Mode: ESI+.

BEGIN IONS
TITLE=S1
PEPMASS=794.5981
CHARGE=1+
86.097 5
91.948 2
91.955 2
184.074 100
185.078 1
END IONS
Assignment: C46H85NO7P+; most likely C46H84NO7P as [M+H]+. No structure assigned. Likely class: Glycerophospholipids. Confidence 0.96. tR 635 s. Energy setting: 27.5.
Assigned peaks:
- 86.097 C5H12N+
- 184.074 C5H15NO4P+

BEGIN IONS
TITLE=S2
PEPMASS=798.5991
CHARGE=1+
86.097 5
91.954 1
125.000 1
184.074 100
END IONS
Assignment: Ion formula probably C45H85NO8P+. tR 638 s. Energy setting: 27.5.
Assigned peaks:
- 86.097 C5H12N+
- 184.074 C5H15NO4P+

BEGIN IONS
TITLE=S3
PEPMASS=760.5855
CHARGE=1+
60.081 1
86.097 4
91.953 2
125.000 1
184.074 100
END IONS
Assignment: Lipid: PC 34:1 (C42H82NO8P, [M+H]+). tR 642 s. Energy setting: 27.5.
Assigned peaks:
- 86.097 C5H12N+
- 184.074 C5H15NO4P+

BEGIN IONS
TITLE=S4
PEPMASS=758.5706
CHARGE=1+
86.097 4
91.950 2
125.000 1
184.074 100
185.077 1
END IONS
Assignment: [M+H]+ of PC 34:2, C42H80NO8P (rule-based lipid annotation). tR 642 s. Energy setting: 27.5.
Assigned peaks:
- 184.074 C5H15NO4P+

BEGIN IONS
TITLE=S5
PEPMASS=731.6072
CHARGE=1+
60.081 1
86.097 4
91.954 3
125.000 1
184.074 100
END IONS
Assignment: sphingomyelin; SM 36:1;O2; C41H83N2O6P; [M+H]+. tR 642 s. Energy setting: 27.5.
Assigned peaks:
- 184.074 C5H15NO4P+

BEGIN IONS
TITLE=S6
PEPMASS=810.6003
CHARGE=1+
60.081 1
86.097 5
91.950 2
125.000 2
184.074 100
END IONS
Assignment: [M+H]+ of PC 38:4, C46H84NO8P (rule-based lipid annotation). tR 649 s. Energy setting: 27.5.
Assigned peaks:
- 86.097 C5H12N+
- 184.074 C5H15NO4P+

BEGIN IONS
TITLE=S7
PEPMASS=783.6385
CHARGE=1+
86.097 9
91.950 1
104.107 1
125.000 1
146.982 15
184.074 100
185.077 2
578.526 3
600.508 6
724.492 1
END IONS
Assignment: C45H88N2O6P+; most likely C45H87N2O6P as [M+H]+. No structure assigned. Likely class: Sphingolipids. Confidence 0.95. tR 649 s. Energy setting: 27.5.
Assigned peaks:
- 86.097 C5H12N+
- 184.074 C5H15NO4P+

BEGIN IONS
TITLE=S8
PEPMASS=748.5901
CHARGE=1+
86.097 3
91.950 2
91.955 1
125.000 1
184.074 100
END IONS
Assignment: C41H83NO8P+; most likely C41H82NO8P as [M+H]+. No structure assigned. Likely class: Glycerophospholipids. Confidence 0.98. tR 649 s. Energy setting: 27.5.
Assigned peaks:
- 184.074 C5H15NO4P+

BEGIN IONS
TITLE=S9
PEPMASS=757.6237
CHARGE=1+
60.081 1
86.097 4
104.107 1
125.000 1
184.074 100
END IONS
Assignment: SM 38:2;O2, C43H85N2O6P, [M+H]+; sphingomyelin by its class-specific fragments. tR 652 s. Energy setting: 27.5.
Assigned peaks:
- 184.074 C5H15NO4P+

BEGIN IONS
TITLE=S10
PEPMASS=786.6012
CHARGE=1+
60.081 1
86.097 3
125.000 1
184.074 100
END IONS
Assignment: Ion formula C44H85NO8P+; adduct and structure open. Likely class: Glycerophospholipids. Confidence 1.00. tR 655 s. Energy setting: 27.5.
Assigned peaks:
- 184.074 C5H15NO4P+

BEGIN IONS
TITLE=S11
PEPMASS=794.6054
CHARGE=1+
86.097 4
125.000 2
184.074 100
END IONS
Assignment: C46H85NO7P+; most likely C46H84NO7P as [M+H]+. No structure assigned. Confidence 0.96. tR 659 s. Energy setting: 27.5.
Assigned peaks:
- 86.097 C5H12N+
- 184.074 C5H15NO4P+

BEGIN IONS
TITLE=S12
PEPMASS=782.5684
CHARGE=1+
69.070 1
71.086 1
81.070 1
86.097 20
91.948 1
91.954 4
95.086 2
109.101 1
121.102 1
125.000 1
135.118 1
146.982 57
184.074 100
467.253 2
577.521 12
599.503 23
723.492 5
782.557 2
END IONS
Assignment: Ion formula C42H82NNaO8P+; adduct and structure open. Likely class: Glycerophospholipids. Confidence 0.95. tR 659 s. Energy setting: 27.5.
Assigned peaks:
- 86.097 C5H12N+
- 146.982 C2H5NaO4P+
- 723.492 C39H73NaO8P+ (loss of C3H9N)

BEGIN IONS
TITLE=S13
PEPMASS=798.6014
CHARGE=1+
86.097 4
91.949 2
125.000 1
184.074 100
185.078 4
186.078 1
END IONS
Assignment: Ion formula C45H85NO8P+; adduct and structure open. Confidence 1.00. tR 662 s. Energy setting: 27.5.
Assigned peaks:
- 86.097 C5H12N+
- 184.074 C5H15NO4P+

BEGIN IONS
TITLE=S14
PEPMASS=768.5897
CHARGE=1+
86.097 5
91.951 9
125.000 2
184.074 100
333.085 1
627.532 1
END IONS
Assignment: [M+H]+ of PC O-36:4, C44H82NO7P (rule-based lipid annotation). tR 662 s. Energy setting: 27.5.
Assigned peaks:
- 86.097 C5H12N+
- 184.074 C5H15NO4P+

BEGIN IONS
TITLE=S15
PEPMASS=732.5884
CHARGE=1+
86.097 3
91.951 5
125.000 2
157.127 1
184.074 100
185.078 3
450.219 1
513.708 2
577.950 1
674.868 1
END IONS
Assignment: ether phosphatidylcholine; PC O-33:1; C41H82NO7P; [M+H]+. Sum composition; the individual chains are not resolved. tR 663 s. Energy setting: 27.5.
Assigned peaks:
- 184.074 C5H15NO4P+

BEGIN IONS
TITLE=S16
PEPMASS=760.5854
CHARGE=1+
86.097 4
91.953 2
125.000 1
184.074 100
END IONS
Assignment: C42H83NO8P+; most likely C42H82NO8P as [M+H]+. No structure assigned. Likely class: Glycerophospholipids. Confidence 0.94. tR 665 s. Energy setting: 27.5.
Assigned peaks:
- 184.074 C5H15NO4P+

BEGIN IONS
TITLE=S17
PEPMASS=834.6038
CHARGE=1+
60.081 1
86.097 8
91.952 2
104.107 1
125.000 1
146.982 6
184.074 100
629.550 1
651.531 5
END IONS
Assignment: [M+H]+ of PC 40:6, C48H84NO8P. Confidence 0.96. tR 665 s. Energy setting: 27.5.
Assigned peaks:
- 86.097 C5H12N+
- 184.074 C5H15NO4P+

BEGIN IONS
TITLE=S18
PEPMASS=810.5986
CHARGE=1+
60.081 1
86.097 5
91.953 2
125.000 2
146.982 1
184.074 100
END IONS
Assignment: Fragments are those of a phosphatidylcholine. Mass fits PC 38:4, C46H84NO8P, as [M+H]+. tR 673 s. Energy setting: 27.5.
Assigned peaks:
- 86.097 C5H12N+
- 184.074 C5H15NO4P+

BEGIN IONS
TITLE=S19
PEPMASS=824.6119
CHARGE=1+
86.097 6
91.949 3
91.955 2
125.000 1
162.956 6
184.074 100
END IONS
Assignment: Ion formula C47H87NO8P+; adduct and structure open. Likely class: Glycerophospholipids. Confidence 1.00. tR 676 s. Energy setting: 27.5.
Assigned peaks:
- 86.097 C5H12N+
- 184.074 C5H15NO4P+

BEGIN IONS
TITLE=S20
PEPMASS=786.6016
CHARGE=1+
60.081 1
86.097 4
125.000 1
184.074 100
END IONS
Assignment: Ion formula C44H85NO8P+; adduct and structure open. Confidence 1.00. tR 678 s. Energy setting: 27.5.
Assigned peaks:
- 184.074 C5H15NO4P+

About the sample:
Species: Mus musculus
MS platform: Thermo Q Exactive Orbitrap
Sample: treatment: dimethyl fumarate; material: blood plasma; medium: linoleic acid-enriched diet; diet: LA; sample source: Plasma
Data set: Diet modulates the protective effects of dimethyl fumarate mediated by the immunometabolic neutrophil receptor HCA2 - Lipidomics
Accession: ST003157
